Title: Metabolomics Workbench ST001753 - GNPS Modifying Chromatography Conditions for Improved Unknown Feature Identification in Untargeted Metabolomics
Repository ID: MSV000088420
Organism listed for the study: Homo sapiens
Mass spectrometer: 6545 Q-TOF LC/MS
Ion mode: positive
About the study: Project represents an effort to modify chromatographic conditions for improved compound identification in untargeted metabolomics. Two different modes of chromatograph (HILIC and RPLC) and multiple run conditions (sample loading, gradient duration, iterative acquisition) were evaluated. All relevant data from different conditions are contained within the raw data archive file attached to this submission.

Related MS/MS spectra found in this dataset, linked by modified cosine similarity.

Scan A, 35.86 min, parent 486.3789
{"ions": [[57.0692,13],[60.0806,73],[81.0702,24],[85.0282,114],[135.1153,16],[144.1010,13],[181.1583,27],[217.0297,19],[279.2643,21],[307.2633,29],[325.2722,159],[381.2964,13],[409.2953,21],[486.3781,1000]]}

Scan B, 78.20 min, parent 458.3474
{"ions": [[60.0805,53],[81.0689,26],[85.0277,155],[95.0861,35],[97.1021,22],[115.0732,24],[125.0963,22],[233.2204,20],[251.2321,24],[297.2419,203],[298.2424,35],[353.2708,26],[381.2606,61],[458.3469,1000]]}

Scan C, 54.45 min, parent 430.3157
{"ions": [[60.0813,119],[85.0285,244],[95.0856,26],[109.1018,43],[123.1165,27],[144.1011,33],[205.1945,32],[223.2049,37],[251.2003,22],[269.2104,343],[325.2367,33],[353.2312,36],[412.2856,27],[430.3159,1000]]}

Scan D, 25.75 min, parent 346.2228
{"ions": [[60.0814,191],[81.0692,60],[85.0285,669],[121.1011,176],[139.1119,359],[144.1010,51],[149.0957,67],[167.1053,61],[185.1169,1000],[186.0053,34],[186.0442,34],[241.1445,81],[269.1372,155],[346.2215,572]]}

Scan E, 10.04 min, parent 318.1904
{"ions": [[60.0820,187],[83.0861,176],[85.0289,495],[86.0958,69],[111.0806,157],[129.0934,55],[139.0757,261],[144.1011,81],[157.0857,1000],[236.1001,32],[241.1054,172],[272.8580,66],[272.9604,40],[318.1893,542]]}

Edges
D vs E: delta m/z 28.0324, +C2H4
C vs D: delta m/z 84.0929, +C6H12
B vs D: delta m/z 112.1246, +C8H16
A vs C: delta m/z 56.0632, +C4H8

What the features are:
D: acylcarnitine; CAR 10:1;O2; C17H31NO6; [M+H]+. Only the carbons, unsaturation and extra oxygens of the chain are known.
E: acylcarnitine; CAR 8:1;O2; C15H27NO6; [M+H]+.
C: CAR 16:1;O2, C23H43NO6, [M+H]+; acylcarnitine by its class-specific fragments.
B: [M+H]+ of CAR 18:1;O2, C25H47NO6 (rule-based lipid annotation).
A: Level 3: CAR 20:1;O2 | C27H51NO6 | [M+H]+.
